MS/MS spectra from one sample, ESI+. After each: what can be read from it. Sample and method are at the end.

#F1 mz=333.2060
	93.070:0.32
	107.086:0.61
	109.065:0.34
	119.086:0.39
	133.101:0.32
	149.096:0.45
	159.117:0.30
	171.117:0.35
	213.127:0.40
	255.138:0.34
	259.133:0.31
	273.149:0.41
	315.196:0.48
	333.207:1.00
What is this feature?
Ion formula C20H29O4+; adduct and structure open. (p = 1.00). Eluted at 569 s.
Assigned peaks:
  333.207 precursor
  315.196 C20H27O3+ (H2O lost)
  273.149 C17H21O3+ (C3H8O lost)
  259.133 C16H19O3+ (C4H10O lost)
  255.138 C17H19O2+ (C3H10O2 lost)
  213.127 C15H17O+
  171.117 C13H15+
  159.117 C12H15+
  149.096 C10H13O+
  119.086 C9H11+
  109.065 C7H9O+
  107.086 C8H11+
  93.070 C7H9+

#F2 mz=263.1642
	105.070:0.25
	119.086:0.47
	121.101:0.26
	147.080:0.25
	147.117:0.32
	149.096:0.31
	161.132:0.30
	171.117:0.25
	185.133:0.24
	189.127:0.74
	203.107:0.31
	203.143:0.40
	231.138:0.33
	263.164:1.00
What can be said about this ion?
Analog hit: Damsin | C=C1C(=O)OC2C1CCC(C)C1CCC(=O)C12C | [M+H]+ | delta +14.0157 | +CH2. 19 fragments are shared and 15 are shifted. That gives C16H22O3 ([M+H]+). The link is tentative. Eluted at 564 s.
Assigned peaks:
  263.164 precursor
  231.138 C15H19O2+ (CH4O lost)
  203.143 C14H19O+ (C2H4O2 lost)
  203.107 C13H15O2+ (C3H8O lost)
  189.127 C13H17O+ (C3H6O2 lost)
  185.133 C14H17+ (C2H6O3 lost)
  171.117 C13H15+ (C3H8O3 lost)
  161.132 C12H17+
  149.096 C10H13O+
  147.117 C11H15+
  147.080 C10H11O+
  121.101 C9H13+
  119.086 C9H11+
  105.070 C8H9+

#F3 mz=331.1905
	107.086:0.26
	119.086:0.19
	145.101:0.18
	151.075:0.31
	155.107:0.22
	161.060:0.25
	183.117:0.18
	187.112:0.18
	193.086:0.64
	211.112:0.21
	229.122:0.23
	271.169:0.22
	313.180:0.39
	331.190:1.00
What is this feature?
Ion formula C20H27O4+; adduct and structure open. (p = 1.00). Eluted at 568 s.
Assigned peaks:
  331.190 precursor
  313.180 C20H25O3+ (H2O lost)
  271.169 C18H23O2+ (C2H4O2 lost)
  211.112 C15H15O+
  193.086 C11H13O3+
  187.112 C13H15O+
  183.117 C14H15+
  161.060 C10H9O2+
  155.107 C9H15O2+
  151.075 C9H11O2+
  119.086 C9H11+
  107.086 C8H11+

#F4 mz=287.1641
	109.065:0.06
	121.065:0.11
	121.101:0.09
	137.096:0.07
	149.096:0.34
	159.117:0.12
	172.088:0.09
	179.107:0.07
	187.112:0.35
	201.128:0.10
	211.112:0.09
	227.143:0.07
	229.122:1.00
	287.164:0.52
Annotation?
Ion formula C18H23O3+; adduct and structure open. (p = 1.00). Eluted at 568 s.
Assigned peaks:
  287.164 precursor
  229.122 C15H17O2+ (C3H6O lost)
  227.143 C16H19O+ (C2H4O2 lost)
  211.112 C15H15O+ (C3H8O2 lost)
  201.128 C14H17O+ (C4H6O2 lost)
  187.112 C13H15O+
  179.107 C11H15O2+
  159.117 C12H15+
  149.096 C10H13O+
  137.096 C9H13O+
  121.101 C9H13+
  121.065 C8H9O+
  109.065 C7H9O+

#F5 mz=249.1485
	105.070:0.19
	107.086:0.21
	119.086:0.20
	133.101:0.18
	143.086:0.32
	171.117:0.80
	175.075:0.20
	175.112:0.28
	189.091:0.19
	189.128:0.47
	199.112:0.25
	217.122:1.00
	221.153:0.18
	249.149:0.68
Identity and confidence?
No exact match. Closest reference: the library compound, COC(=O)C1=CC(O)C23OOC1CC2(C)CCC3C(C)C ([M+H-2H2O]+ 261.1485), shifted by -12.0000 (-C). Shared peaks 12, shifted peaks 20. Ion formula C15H21O3+. The link is tentative. Eluted at 569 s.
Assigned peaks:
  249.149 precursor
  217.122 C14H17O2+ (CH4O lost)
  199.112 C14H15O+ (CH6O2 lost)
  189.128 C13H17O+ (C2H4O2 lost)
  175.112 C12H15O+ (C3H6O2 lost)
  175.075 C11H11O2+ (C4H10O lost)
  171.117 C13H15+ (C2H6O3 lost)
  143.086 C11H11+
  119.086 C9H11+
  107.086 C8H11+
  105.070 C8H9+

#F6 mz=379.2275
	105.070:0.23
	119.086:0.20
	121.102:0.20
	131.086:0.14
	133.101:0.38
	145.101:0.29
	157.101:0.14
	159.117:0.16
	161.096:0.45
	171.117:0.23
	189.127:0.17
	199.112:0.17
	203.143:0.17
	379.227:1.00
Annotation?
Ion formula C25H31O3+; adduct and structure open. (p = 0.93). Eluted at 570 s.
Assigned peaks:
  379.227 precursor
  203.143 C14H19O+
  199.112 C14H15O+
  189.127 C13H17O+
  171.117 C13H15+
  161.096 C11H13O+
  159.117 C12H15+
  157.101 C12H13+
  131.086 C10H11+
  121.102 C9H13+
  119.086 C9H11+
  105.070 C8H9+

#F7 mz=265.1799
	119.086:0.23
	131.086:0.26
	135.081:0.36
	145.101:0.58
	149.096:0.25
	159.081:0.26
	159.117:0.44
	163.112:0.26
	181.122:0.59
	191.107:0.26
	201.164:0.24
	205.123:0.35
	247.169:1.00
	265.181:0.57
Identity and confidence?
Ion formula C16H25O3+; adduct and structure open. (p = 0.99). Eluted at 570 s.
Assigned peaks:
  265.181 precursor
  247.169 C16H23O2+ (H2O lost)
  205.123 C13H17O2+ (C3H8O lost)
  201.164 C15H21+ (CH2O2 + H2O lost)
  191.107 C12H15O2+ (C4H10O lost)
  181.122 C11H17O2+ (C5H8O lost)
  163.112 C11H15O+
  159.117 C12H15+
  149.096 C10H13O+
  135.081 C9H11O+
  131.086 C10H11+
  119.086 C9H11+

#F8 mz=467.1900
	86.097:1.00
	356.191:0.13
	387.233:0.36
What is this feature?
Not annotated. Eluted at 567 s.

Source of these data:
Source given for the study: environmental samples
Instrument: Q Exactive
Preparation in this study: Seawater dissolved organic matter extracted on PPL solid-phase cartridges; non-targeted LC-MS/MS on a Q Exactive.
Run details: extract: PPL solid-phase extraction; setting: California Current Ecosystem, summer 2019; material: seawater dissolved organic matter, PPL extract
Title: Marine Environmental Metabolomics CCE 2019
